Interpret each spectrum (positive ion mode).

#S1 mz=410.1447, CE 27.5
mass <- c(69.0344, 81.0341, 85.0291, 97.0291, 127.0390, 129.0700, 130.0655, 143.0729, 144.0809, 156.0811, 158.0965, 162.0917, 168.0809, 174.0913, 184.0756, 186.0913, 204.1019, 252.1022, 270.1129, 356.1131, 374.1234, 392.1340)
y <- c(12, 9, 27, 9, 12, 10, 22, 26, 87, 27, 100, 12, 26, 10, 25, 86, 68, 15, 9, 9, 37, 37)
assignment <- c("C4H5O+", "C5H5O+", "C4H5O2+", "C5H5O2+", "C6H7O3+", "C10H9+", "C9H8N+", "C10H9N+•", "C10H10N+", "C11H10N+", "C11H12N+", "C10H12NO+", "C12H10N+", "C11H12NO+", "C12H10NO+", "C12H12NO+", "C12H14NO2+", "C16H14NO2+", "C16H16NO3+", "C19H18NO6+ (3 H2O lost)", "C19H20NO7+ (2 H2O lost)", "C19H22NO8+ (H2O lost)")
ID: Ion C19H24NO9+, likely [M+H]+ of C19H23NO9; structure open.

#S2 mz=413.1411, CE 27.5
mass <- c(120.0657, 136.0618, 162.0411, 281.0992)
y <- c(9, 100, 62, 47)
assignment <- c("C4H10NO3+ from *NC(C(=O)O)C(C)O", "C5H6N5+ protonated adenine", "C6H4N5O+", "C10H13N6O4+ from *n1cnc2c(NC(=O)NC(C(=O)O)C(C)O)ncnc21")
ID: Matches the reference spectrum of N6-Threonylcarbamoyladenosine. Formula C15H20N6O8, ion [M+H]+, structure n1cn(C2OC(CO)C(O)C2O)c2ncnc(NC(=O)NC(C(=O)O)C(C)O)c12. (Nucleosides, nucleotides, and analogues > Purine nucleosides).

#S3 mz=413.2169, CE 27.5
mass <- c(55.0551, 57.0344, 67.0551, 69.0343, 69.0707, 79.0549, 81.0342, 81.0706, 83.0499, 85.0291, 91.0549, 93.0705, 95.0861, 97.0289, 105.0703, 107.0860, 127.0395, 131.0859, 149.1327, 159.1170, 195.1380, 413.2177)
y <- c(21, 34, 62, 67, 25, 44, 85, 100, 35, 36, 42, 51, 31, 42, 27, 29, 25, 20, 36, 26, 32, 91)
assignment <- c("C4H7+", "C3H5O+", "C5H7+", "C4H5O+", "C5H9+", "C6H7+", "C5H5O+", "C6H9+", "C5H7O+", "C4H5O2+", "C7H7+", "C7H9+", "C7H11+", "C5H5O2+", "C8H9+", "C8H11+", "C6H7O3+", "C10H11+", "C11H17+", "C12H15+", "C12H19O2+", "C21H33O8+ precursor")
ID: Composition C21H33O8+; not identified further.

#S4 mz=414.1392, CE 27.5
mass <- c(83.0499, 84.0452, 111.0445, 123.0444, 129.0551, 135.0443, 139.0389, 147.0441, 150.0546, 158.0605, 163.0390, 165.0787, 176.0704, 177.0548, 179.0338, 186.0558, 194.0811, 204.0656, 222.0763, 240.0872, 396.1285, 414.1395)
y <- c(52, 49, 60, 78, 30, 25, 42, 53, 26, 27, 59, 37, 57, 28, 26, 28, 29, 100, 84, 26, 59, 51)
assignment <- c("C5H7O+", "C4H6NO+", "C6H7O2+", "C7H7O2+", "C6H9O3+", "C8H7O2+", "C7H7O3+", "C9H7O2+", "C8H8NO2+", "C10H8NO+", "C9H7O3+", "C9H11NO2+•", "C10H10NO2+", "C10H9O3+", "C9H7O4+", "C11H8NO2+", "C10H12NO3+", "C11H10NO3+", "C11H12NO4+", "C11H14NO5+", NA, "C18H24NO10+ precursor")
ID: Composition C18H24NO10+; not identified further. Class: Organooxygen compounds.

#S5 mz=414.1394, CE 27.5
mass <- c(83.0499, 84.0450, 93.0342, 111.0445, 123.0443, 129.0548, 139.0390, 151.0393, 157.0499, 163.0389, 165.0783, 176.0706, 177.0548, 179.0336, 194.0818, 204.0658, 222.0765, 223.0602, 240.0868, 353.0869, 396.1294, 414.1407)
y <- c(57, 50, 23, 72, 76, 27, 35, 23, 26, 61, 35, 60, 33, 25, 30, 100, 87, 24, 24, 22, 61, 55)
assignment <- c("C5H7O+", "C4H6NO+", "C6H5O+", "C6H7O2+", "C7H7O2+", "C6H9O3+", "C7H7O3+", "C8H7O3+", "C7H9O4+", "C9H7O3+", "C9H11NO2+•", "C10H10NO2+", "C10H9O3+", "C9H7O4+", "C10H12NO3+", "C11H10NO3+", "C11H12NO4+", "C11H11O5+", "C11H14NO5+", "C16H17O9+ (C2H7NO lost)", "C18H22NO9+ (H2O lost)", "C18H24NO10+ precursor")
ID: Composition C18H24NO10+; not identified further. Class: Organooxygen compounds.

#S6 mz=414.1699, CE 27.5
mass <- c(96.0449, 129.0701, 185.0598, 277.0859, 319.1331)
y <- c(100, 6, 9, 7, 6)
assignment <- c("C5H6NO+", "C10H9+", "C12H9O2+", "C18H13O3+", "C21H19O3+ (C5H5NO lost)")
ID: Level 4: C26H24NO4+.

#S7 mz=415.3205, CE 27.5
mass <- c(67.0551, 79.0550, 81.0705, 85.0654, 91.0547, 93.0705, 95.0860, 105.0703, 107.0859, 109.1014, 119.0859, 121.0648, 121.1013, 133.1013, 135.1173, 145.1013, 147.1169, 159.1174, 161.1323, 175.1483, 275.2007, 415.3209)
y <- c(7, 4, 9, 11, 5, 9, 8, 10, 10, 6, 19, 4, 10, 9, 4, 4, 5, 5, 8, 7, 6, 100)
assignment <- c("C5H7+", "C6H7+", "C6H9+", "C5H9O+", "C7H7+", "C7H9+", "C7H11+", "C8H9+", "C8H11+", "C8H13+", "C9H11+", "C8H9O+", "C9H13+", "C10H13+", "C10H15+", "C11H13+", "C11H15+", "C12H15+", "C12H17+", "C13H19+", "C18H27O2+", "C27H43O3+ precursor")
ID: Composition C27H43O3+; not identified further.

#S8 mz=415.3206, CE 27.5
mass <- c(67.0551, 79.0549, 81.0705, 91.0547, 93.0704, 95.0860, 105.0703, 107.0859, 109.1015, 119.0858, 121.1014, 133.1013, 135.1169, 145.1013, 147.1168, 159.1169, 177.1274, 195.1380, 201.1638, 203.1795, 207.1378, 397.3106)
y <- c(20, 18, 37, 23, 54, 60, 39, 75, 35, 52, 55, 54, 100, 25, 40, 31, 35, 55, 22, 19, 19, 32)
assignment <- c("C5H7+", "C6H7+", "C6H9+", "C7H7+", "C7H9+", "C7H11+", "C8H9+", "C8H11+", "C8H13+", "C9H11+", "C9H13+", "C10H13+", "C10H15+", "C11H13+", "C11H15+", "C12H15+", "C12H17O+", "C12H19O2+", "C15H21+", "C15H23+", "C13H19O2+", "C27H41O2+ (H2O lost)")
ID: Composition C27H43O3+; not identified further.

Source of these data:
Species named by the depositors: Artocarpus heterophyllus
Acquired on: Q Exactive
Study: Reference metabolome of Artocarpus heterophyllus, several tissues, redundant spectra removed
